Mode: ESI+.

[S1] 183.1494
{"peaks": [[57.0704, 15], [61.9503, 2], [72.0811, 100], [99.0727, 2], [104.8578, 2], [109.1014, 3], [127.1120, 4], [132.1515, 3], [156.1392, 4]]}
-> C10H19N2O+; most likely C10H18N2O as [M+H]+. No structure assigned. Elutes at 3.4 min.
Annotated peaks: 57.0704 C4H9+ (loss of C6H10N2O); 72.0811 C4H10N+ (loss of C6H9NO); 127.1120 C8H15O+ (loss of C2H4N2)

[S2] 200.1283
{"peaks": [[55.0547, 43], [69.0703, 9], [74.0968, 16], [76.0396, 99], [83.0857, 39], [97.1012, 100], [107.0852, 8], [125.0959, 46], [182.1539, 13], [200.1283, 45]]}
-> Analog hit: *N=CC(=O)O with * = one 8:1 acyl chain | [M+H]+ | delta +2.0157 | +H2. That gives C10H17NO3 ([M+H]+). The link is tentative. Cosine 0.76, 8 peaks. Elutes at 3.5 min.
Annotated peaks: 55.0547 C4H7+ (loss of C6H11NO3); 69.0703 C5H9+ (loss of C5H9NO3); 76.0396 C2H6NO2+ (loss of C8H12O); 83.0857 C6H11+ (loss of C4H7NO3); 97.1012 C7H13+ (loss of C3H5NO3); 107.0852 C8H11+ (loss of C2H7NO3); 125.0959 C8H13O+ (loss of C2H5NO2); 200.1283 precursor

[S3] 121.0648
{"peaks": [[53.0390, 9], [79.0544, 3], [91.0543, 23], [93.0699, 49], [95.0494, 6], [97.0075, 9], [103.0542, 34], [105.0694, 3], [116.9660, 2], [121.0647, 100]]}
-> Composition C8H9O+; not identified further. Class: Benzene and substituted derivatives. Elutes at 3.6 min.
Annotated peaks: 53.0390 C4H5+ (loss of C4H4O); 79.0544 C6H7+ (loss of C2H2O); 91.0543 C7H7+ (loss of CH2O); 93.0699 C7H9+ (loss of CO); 95.0494 C6H7O+ (loss of C2H2); 103.0542 C8H7+ (loss of H2O); 121.0647 precursor

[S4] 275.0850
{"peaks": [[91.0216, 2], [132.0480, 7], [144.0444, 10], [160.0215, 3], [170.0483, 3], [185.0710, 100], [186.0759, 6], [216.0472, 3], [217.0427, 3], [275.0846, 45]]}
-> Formula C14H14N2O2S ([M+H]+), rings plus double bonds: 9. No structure assigned. Elutes at 4.5 min.
Annotated peaks: 132.0480 C5H10NOS+ (loss of C9H5NO); 144.0444 C9H6NO+ (loss of C5H9NOS); 185.0710 C11H9N2O+ (loss of C3H6OS); 275.0846 precursor

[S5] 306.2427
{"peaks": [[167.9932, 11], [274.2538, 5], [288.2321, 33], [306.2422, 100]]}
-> Composition C19H32NO2+; not identified further. Elutes at 4.5 min.
Annotated peaks: 288.2321 C19H30NO+ (loss of H2O); 306.2422 precursor

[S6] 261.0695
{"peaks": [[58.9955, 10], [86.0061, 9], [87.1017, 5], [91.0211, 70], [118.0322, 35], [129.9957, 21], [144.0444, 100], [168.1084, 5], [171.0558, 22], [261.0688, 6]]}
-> Composition C13H13N2O2S+; not identified further. Elutes at 4.6 min.
Annotated peaks: 58.9955 C2H3S+; 86.0061 C3H4NS+ (loss of C10H9NO2); 91.0211 C3H7OS+ (loss of C10H6N2O); 118.0322 C4H8NOS+ (loss of C9H5NO); 129.9957 C4H4NO2S+ (loss of C9H9N); 144.0444 C9H6NO+ (loss of C4H7NOS); 171.0558 C10H7N2O+ (loss of C3H6OS); 261.0688 precursor

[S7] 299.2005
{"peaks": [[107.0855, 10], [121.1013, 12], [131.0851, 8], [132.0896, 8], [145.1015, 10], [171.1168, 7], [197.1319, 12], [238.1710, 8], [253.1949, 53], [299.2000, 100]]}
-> Composition C20H27O2+; not identified further. Elutes at 4.6 min.
Annotated peaks: 107.0855 C8H11+ (loss of C12H16O2); 121.1013 C9H13+ (loss of C11H14O2); 131.0851 C10H11+ (loss of C10H16O2); 145.1015 C11H13+ (loss of C9H14O2); 171.1168 C13H15+ (loss of C7H12O2); 197.1319 C15H17+ (loss of C5H10O2); 238.1710 C18H22+•; 253.1949 C19H25+ (loss of CH2O2); 299.2000 precursor

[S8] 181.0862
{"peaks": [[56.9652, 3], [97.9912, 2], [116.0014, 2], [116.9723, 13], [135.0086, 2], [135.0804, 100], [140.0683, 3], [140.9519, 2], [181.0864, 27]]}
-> C10H13O3+; most likely C10H12O3 as [M+H]+. No structure assigned. Elutes at 4.7 min.
Annotated peaks: 135.0804 C9H11O+ (loss of CH2O2); 181.0864 precursor

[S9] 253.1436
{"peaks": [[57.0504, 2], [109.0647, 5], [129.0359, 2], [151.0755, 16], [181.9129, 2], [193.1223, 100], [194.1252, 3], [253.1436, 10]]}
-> C14H21O4+; most likely C14H20O4 as [M+H]+. No structure assigned. Elutes at 5.0 min.
Annotated peaks: 109.0647 C7H9O+ (loss of C7H12O3); 151.0755 C9H11O2+ (loss of C5H10O2); 193.1223 C12H17O2+ (loss of C2H4O2); 253.1436 precursor

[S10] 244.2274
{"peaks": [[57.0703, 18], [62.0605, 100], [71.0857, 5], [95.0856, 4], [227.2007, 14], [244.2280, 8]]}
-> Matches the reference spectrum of N-lauroylethanolamine. Formula C14H29NO2, ion [M+H]+, structure C(CCCC)CCCCCCC(=O)NCCO. In shorthand, NAE 12:0. Chain, branch and double-bond positions are not determined. (Organic nitrogen compounds > Organonitrogen compounds). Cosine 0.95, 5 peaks. Elutes at 5.7 min.
Annotated peaks: 57.0703 C4H9+ (loss of C10H21NO2); 62.0605 C2H8NO+ (loss of C12H22O); 71.0857 C5H11+ (loss of C9H19NO2); 95.0856 C7H11+ (loss of C7H19NO2); 227.2007 C14H27O2+ (loss of NH3); 244.2280 precursor

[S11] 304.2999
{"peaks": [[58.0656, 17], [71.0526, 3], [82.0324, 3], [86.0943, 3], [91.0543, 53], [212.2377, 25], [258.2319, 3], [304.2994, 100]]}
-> Composition C21H38N+; not identified further. Class: Benzene and substituted derivatives. Elutes at 6.2 min.
Annotated peaks: 58.0656 C3H8N+; 91.0543 C7H7+; 212.2377 C14H30N+ (loss of C7H8); 304.2994 precursor

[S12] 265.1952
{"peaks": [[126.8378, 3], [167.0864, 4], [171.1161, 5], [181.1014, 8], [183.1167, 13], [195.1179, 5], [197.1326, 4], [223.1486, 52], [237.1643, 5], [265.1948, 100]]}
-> Composition C20H25+; not identified further. Elutes at 6.2 min.
Annotated peaks: 167.0864 C13H11+ (loss of C7H14); 171.1161 C13H15+ (loss of C7H10); 181.1014 C14H13+ (loss of C6H12); 183.1167 C14H15+ (loss of C6H10); 197.1326 C15H17+ (loss of C5H8); 223.1486 C17H19+ (loss of C3H6); 237.1643 C18H21+ (loss of C2H4); 265.1948 precursor
Chance of each structure for C20H28O2 [M+H-2H2O]+: 0.11 CC(C)c1ccc2c(c1)CC(O)C1C(C)(C=O)CCCC21C; 0.06 C=C1C2CC(O)c3cc(C(C)C)ccc3C2(C)CCC1(C)O; 0.03 CC(C)c1ccc2c(c1)CCC1C2(C)CCC(O)C1(C)C=O; 0.80 not listed

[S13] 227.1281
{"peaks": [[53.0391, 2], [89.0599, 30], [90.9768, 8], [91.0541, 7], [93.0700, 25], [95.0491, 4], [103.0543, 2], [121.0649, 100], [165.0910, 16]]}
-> Composition C12H19O4+; not identified further. Class: Phenol ethers. Elutes at 6.5 min.
Annotated peaks: 89.0599 C4H9O2+ (loss of C8H10O2); 91.0541 C7H7+ (loss of C5H12O4); 93.0700 C7H9+ (loss of C5H10O4); 95.0491 C6H7O+ (loss of C6H12O3); 121.0649 C8H9O+ (loss of C4H10O3); 165.0910 C10H13O2+ (loss of C2H6O2)

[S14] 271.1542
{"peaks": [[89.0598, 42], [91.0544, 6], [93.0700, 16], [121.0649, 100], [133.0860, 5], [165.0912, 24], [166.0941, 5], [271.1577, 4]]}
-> Composition C14H23O5+; not identified further. Class: Phenol ethers. Elutes at 6.5 min.
Annotated peaks: 89.0598 C4H9O2+ (loss of C10H14O3); 91.0544 C7H7+ (loss of C7H16O5); 93.0700 C7H9+ (loss of C7H14O5); 121.0649 C8H9O+ (loss of C6H14O4); 133.0860 C6H13O3+ (loss of C8H10O2); 165.0912 C10H13O2+ (loss of C4H10O3)

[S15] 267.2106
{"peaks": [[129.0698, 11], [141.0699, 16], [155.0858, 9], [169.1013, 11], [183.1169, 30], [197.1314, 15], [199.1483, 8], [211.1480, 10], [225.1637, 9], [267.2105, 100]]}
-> Composition C20H27+; not identified further. Elutes at 6.6 min.
Annotated peaks: 129.0698 C10H9+ (loss of C10H18); 141.0699 C11H9+ (loss of C9H18); 155.0858 C12H11+ (loss of C8H16); 169.1013 C13H13+ (loss of C7H14); 183.1169 C14H15+ (loss of C6H12); 199.1483 C15H19+ (loss of C5H8); 211.1480 C16H19+ (loss of C4H8); 225.1637 C17H21+ (loss of C3H6); 267.2105 precursor
Chance of each structure for C20H28O [M+H-H2O]+: 0.22 Dehydroabietal, CC(C)c1ccc2c(c1)CCC1C(C)(C=O)CCCC21C; 0.78 not listed

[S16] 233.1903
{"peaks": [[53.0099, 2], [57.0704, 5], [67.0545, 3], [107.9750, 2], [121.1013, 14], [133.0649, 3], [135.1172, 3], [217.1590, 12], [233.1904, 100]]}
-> Composition C16H25O+; not identified further. Elutes at 6.9 min.
Annotated peaks: 57.0704 C4H9+ (loss of C12H16O); 67.0545 C5H7+ (loss of C11H18O); 121.1013 C9H13+ (loss of C7H12O); 133.0649 C9H9O+ (loss of C7H16); 135.1172 C10H15+ (loss of C6H10O); 217.1590 C15H21O+ (loss of CH4); 233.1904 precursor

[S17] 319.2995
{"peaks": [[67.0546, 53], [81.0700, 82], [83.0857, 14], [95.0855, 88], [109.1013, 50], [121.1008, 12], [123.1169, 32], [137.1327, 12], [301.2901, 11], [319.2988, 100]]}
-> Composition C22H39O+; not identified further. Class: Fatty Acyls. Elutes at 7.7 min.
Annotated peaks: 67.0546 C5H7+; 81.0700 C6H9+; 83.0857 C6H11+; 95.0855 C7H11+; 109.1013 C8H13+; 121.1008 C9H13+ (loss of C13H26O); 123.1169 C9H15+ (loss of C13H24O); 137.1327 C10H17+ (loss of C12H22O); 301.2901 C22H37+ (loss of H2O); 319.2988 precursor

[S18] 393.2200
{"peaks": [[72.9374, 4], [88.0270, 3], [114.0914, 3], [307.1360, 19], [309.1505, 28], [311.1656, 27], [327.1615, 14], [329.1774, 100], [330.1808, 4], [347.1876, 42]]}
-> No confident match or formula. Elutes at 8.2 min.

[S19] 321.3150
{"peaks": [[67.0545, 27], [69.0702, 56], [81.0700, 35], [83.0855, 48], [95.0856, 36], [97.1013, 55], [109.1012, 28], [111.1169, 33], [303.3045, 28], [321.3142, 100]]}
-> Composition C22H41O+; not identified further. Class: Fatty Acyls. Elutes at 9.1 min.
Annotated peaks: 67.0545 C5H7+; 69.0702 C5H9+; 81.0700 C6H9+; 83.0855 C6H11+; 95.0856 C7H11+; 97.1013 C7H13+; 109.1012 C8H13+; 111.1169 C8H15+; 303.3045 C22H39+ (loss of H2O); 321.3142 precursor

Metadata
Sample origin: Mus musculus
Instrument: Q Exactive
Study design: Male C57BL/6N mice were immunized with heat-killed Mycobacterium vaccae or vehicle, then exposed to normal light:dark cycles or chronic disruption of rhythms, followed by acute social defeat or home cage control. Plasma metabolome was profiled by LC-MS/MS on day 64.
This injection: time: day 64; strain: C57BL/6N; treatment: heat-killed Mycobacterium vaccae immunization; method: C18 reverse phase, positive mode, Q Exactive; material: blood plasma; latitude and longitude as deposited: 40.10 N, 107.25 W; setting: chronic disruption of rhythms; social defeat: yes
Title: ONR Primary - plasma
